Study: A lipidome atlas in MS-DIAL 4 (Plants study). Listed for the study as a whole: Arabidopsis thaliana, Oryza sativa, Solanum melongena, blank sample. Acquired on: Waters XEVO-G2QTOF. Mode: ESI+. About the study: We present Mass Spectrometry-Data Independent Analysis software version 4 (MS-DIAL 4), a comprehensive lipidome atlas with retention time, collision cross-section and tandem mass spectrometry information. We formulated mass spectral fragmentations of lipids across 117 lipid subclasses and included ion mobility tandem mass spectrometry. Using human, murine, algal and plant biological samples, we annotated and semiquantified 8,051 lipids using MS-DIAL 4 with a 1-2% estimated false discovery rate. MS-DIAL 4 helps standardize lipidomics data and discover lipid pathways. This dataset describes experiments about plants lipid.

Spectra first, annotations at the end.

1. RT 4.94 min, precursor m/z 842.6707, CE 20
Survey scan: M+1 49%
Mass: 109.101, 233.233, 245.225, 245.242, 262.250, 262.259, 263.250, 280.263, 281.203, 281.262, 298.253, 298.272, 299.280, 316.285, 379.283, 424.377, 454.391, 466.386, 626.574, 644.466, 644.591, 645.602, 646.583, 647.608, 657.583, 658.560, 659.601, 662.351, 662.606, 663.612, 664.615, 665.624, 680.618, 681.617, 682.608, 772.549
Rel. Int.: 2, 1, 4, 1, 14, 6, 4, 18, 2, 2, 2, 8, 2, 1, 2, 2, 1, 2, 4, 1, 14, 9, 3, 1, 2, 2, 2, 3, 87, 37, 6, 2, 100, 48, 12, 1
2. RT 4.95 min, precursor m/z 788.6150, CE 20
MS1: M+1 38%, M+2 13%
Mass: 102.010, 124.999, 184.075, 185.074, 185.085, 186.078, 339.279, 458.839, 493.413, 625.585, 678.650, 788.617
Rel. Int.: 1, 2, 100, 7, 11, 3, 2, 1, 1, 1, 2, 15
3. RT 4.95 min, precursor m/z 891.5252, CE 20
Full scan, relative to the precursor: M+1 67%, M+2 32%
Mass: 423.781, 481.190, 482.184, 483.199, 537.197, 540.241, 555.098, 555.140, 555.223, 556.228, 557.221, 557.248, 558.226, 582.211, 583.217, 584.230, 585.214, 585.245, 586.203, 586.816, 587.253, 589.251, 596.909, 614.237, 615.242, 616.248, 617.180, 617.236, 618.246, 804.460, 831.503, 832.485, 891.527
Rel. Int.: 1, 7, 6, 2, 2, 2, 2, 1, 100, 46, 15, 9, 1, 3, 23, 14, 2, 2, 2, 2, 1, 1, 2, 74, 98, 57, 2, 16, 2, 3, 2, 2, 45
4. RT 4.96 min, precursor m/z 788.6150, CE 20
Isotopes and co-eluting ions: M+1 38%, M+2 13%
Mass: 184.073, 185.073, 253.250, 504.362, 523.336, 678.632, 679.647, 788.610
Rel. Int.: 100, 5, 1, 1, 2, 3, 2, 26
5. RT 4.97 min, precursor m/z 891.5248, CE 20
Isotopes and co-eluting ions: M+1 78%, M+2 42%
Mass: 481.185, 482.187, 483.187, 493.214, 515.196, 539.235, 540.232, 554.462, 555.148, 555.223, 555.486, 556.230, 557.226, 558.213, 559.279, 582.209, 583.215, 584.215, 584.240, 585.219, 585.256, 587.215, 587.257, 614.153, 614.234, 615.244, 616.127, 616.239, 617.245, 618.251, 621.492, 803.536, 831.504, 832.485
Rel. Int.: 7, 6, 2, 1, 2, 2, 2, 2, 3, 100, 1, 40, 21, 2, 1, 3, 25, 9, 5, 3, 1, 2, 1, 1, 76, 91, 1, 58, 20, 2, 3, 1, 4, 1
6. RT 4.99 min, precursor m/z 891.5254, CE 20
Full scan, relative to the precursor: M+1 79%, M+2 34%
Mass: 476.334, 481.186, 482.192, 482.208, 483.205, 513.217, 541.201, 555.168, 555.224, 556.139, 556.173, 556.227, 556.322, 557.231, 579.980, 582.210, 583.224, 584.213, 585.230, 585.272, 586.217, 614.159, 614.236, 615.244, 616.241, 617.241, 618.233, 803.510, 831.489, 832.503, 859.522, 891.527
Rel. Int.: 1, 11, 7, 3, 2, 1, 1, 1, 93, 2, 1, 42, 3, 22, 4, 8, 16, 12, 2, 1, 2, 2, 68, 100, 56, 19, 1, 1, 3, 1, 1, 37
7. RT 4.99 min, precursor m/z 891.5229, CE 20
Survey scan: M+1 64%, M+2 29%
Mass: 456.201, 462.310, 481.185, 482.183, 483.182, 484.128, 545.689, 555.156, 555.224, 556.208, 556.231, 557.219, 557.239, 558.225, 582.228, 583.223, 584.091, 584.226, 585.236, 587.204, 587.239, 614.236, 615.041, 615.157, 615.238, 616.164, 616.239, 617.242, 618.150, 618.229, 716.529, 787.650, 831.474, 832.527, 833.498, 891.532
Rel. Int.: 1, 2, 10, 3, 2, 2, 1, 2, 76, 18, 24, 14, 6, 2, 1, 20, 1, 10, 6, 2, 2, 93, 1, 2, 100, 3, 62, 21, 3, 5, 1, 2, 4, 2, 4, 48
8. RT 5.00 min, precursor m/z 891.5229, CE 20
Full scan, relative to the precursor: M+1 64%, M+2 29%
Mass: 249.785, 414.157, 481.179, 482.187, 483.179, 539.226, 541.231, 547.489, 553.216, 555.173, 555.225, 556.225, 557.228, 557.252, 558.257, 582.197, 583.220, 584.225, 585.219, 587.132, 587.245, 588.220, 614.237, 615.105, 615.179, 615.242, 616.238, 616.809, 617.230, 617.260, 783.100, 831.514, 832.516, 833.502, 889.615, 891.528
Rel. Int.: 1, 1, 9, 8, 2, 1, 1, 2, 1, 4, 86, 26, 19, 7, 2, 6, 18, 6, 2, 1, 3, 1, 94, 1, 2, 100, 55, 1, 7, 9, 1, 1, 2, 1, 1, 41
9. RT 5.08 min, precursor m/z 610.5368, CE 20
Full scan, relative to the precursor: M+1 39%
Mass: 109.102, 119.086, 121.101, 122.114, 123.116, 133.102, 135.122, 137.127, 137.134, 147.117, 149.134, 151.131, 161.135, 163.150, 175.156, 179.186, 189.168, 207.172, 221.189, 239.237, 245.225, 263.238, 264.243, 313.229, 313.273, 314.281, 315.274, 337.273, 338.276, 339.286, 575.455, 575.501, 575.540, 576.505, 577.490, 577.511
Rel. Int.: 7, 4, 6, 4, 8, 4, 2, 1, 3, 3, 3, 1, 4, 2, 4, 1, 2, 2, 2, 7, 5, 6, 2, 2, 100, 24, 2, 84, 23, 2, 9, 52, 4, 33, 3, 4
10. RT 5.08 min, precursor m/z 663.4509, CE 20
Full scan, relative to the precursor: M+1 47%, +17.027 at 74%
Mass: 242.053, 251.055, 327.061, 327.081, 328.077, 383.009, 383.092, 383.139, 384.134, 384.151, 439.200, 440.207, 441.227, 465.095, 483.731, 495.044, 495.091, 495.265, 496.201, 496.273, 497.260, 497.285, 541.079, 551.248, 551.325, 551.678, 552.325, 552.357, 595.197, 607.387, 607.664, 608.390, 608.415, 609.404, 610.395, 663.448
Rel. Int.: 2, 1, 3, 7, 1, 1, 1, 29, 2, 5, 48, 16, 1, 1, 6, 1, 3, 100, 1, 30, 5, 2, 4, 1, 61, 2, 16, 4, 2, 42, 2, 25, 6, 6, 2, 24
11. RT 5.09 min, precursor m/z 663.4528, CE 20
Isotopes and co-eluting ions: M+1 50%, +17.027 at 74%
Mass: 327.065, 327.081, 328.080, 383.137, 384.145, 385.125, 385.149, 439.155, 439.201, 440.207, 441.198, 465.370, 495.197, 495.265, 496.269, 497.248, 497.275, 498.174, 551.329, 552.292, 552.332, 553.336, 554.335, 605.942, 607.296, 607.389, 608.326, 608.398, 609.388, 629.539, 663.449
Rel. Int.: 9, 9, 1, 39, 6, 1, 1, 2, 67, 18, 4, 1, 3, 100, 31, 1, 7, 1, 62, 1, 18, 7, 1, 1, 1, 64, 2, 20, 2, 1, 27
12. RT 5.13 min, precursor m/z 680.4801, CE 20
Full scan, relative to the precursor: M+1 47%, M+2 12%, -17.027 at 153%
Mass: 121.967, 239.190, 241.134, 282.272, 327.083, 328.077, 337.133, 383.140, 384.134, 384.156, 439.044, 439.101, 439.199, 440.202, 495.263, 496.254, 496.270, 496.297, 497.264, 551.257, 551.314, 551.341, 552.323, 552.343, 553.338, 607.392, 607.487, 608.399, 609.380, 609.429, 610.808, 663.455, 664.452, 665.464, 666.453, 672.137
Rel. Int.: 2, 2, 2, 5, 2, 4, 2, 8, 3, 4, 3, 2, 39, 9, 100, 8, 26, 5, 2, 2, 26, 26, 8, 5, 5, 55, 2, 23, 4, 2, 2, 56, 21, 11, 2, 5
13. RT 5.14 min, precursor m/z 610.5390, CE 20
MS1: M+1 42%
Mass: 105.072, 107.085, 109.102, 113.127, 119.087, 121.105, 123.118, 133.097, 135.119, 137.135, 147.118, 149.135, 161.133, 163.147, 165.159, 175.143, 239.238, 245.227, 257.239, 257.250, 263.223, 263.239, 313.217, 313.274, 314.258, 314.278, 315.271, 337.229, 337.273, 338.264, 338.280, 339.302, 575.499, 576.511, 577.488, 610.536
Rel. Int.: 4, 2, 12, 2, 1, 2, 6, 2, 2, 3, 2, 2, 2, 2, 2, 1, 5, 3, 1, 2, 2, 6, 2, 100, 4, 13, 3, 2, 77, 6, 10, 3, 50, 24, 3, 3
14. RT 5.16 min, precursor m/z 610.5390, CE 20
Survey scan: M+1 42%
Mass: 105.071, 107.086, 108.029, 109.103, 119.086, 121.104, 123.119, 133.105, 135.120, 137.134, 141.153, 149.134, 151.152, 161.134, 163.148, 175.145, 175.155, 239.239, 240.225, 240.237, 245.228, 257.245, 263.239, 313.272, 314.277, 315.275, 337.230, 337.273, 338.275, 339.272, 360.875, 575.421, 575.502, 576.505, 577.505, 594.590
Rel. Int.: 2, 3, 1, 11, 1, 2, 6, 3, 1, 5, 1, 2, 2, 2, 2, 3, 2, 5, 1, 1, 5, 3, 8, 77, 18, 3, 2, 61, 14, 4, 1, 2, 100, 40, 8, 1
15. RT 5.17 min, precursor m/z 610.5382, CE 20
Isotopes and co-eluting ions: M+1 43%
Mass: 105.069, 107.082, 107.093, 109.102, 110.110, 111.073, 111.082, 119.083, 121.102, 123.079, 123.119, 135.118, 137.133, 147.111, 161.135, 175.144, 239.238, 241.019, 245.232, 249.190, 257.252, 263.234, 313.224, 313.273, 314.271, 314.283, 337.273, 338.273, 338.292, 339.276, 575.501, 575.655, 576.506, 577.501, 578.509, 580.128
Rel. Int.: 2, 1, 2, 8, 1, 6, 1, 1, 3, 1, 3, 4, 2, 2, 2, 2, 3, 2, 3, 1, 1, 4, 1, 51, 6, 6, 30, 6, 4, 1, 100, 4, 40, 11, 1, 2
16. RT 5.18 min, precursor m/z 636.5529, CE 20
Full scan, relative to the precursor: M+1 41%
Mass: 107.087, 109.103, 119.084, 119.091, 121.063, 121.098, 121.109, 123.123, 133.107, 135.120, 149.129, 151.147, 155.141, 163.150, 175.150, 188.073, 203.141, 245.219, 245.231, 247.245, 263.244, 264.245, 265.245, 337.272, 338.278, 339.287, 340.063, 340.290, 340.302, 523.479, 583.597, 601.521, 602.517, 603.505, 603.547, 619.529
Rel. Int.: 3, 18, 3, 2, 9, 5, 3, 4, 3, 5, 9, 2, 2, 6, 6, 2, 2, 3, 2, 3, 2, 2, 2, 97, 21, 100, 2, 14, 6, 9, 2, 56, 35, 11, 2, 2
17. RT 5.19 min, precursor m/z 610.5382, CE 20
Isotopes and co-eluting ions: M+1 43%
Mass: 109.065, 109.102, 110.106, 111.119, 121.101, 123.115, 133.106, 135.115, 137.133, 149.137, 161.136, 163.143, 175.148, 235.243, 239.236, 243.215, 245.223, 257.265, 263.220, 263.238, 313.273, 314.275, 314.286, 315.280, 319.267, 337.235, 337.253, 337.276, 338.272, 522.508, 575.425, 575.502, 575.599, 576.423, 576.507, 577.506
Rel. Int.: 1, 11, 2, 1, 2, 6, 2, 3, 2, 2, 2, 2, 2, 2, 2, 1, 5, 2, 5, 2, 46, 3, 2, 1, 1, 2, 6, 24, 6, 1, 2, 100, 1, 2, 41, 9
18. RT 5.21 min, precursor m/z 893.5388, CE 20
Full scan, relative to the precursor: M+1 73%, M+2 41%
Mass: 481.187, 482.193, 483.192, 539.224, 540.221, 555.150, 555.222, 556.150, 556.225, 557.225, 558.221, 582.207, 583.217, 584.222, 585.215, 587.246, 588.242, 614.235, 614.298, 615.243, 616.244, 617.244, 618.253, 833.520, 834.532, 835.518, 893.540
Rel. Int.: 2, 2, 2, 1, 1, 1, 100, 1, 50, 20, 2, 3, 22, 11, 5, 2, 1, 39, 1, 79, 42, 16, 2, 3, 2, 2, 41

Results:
1 (842.6707): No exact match. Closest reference: HexCer 42:1;O4 ([M+H]+ 844.6872), shifted by -2.0157 (-H2). Likely C48H91NO10, observed as [M+H]+. The scaffold is a hypothesis.
Annotated peaks: m/z 280.263 C18H34NO+; m/z 298.272 C18H36NO2+; m/z 424.377 C26H50NO3+; m/z 662.606 C42H80NO4+; m/z 680.618 C42H82NO5+
2 (788.6150): Fragments are those of a phosphatidylcholine. Mass fits PC 36:1, C44H86NO8P, as [M+H]+.
3 (891.5252): Unknown.
4 (788.6150): [M+H]+ of PC 36:1, C44H86NO8P (rule-based lipid annotation).
Annotated peaks: m/z 184.073 C5H15NO4P+; m/z 788.610 precursor
5 (891.5248): No confident match or formula.
6 (891.5254): No annotation.
7 (891.5229): Unknown.
8 (891.5229): No annotation.
9 (610.5368): Lipid: DG 16:0_18:2 (C37H68O5, [M+NH4]+).
Annotated peaks: m/z 109.102 C8H13+; m/z 123.116 C9H15+; m/z 239.237 C16H31O+; m/z 245.225 C18H29+; m/z 263.238 C18H31O+; m/z 313.273 C19H37O3+; m/z 337.273 C21H37O3+; m/z 575.501 C37H67O4+ loss of H2O + NH3
10 (663.4509): Neutral formula C42H63O4P ([M+H]+); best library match Tris(2,4-di-tert-butylphenyl)phosphate, SMILES CC(C)(C)c1ccc(OP(=O)(Oc2ccc(C(C)(C)C)cc2C(C)(C)C)Oc2ccc(C(C)(C)C)cc2C(C)(C)C)c(C(C)(C)C)c1. Belongs to Organic phosphoric acids and derivatives. Co-elutes with 12, which gives this ion as a fragment: possibly formed in the source.
Annotated peaks: m/z 383.139 C22H24O4P+; m/z 439.200 C26H32O4P+; m/z 495.265 C30H40O4P+; m/z 551.325 C34H48O4P+; m/z 607.387 C38H56O4P+ loss of C4H8; m/z 609.404 C38H58O4P+ loss of C4H6; m/z 663.448 precursor
11 (663.4528): Tris(2,4-di-tert-butylphenyl)phosphate, C42H63O4P, [M+H]+, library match (level 2). SMILES CC(C)(C)c1ccc(OP(=O)(Oc2ccc(C(C)(C)C)cc2C(C)(C)C)Oc2ccc(C(C)(C)C)cc2C(C)(C)C)c(C(C)(C)C)c1. Belongs to Organic acids and derivatives > Organic phosphoric acids and derivatives. May be an in-source fragment of 12.
Annotated peaks: m/z 383.137 C22H24O4P+; m/z 439.201 C26H32O4P+; m/z 495.265 C30H40O4P+; m/z 551.329 C34H48O4P+; m/z 607.389 C38H56O4P+ loss of C4H8; m/z 663.449 precursor
12 (680.4801): Ion formula C42H67NO4P+; adduct and structure open. Class: Organic phosphoric acids and derivatives.
Annotated peaks: m/z 383.140 C22H24O4P+; m/z 495.263 C30H40O4P+; m/z 496.297 C30H43NO3P+; m/z 552.323 C33H47NO4P+; m/z 607.392 C38H56O4P+ loss of C4H11N; m/z 663.455 C42H64O4P+ loss of NH3; m/z 664.452 C41H63NO4P+ loss of CH4
13 (610.5390): diacylglycerol; DG 16:0_18:2; C37H68O5; [M+NH4]+.
Annotated peaks: m/z 109.102 C8H13+; m/z 123.118 C9H15+; m/z 239.238 C16H31O+; m/z 313.274 C19H37O3+; m/z 337.273 C21H37O3+; m/z 575.499 C37H67O4+ loss of H2O + NH3; m/z 610.536 precursor
14 (610.5390): [M+NH4]+ of DG 16:0_18:2, C37H68O5 (rule-based lipid annotation).
Annotated peaks: m/z 245.228 C18H29+; m/z 313.272 C19H37O3+; m/z 337.273 C21H37O3+; m/z 575.502 C37H67O4+ loss of H2O + NH3
15 (610.5382): [M+NH4]+ of DG 16:0_18:2, C37H68O5 (rule-based lipid annotation). Double-bond positions are not determined.
Annotated peaks: m/z 109.102 C8H13+; m/z 313.273 C19H37O3+; m/z 314.271 C18H36NO3+; m/z 314.283 C22H36N+; m/z 337.273 C21H37O3+; m/z 575.501 C37H67O4+ loss of H2O + NH3
16 (636.5529): Ion formula C39H74NO5+; adduct and structure open. Class: Glycerolipids.
Annotated peaks: m/z 121.063 C8H9O+; m/z 337.272 C21H37O3+; m/z 339.287 C21H39O3+; m/z 340.302 C24H38N+; m/z 601.521 C39H69O4+ loss of H2O + NH3; m/z 602.517 C38H68NO4+ loss of CH6O
17 (610.5382): Fragments are those of a diacylglycerol. Mass fits DG 16:0_18:2, C37H68O5, as [M+NH4]+.
Annotated peaks: m/z 109.102 C8H13+; m/z 123.115 C9H15+; m/z 263.220 C14H31O4+; m/z 313.273 C19H37O3+; m/z 337.276 C21H37O3+; m/z 575.502 C37H67O4+ loss of H2O + NH3
18 (893.5388): Unassigned.
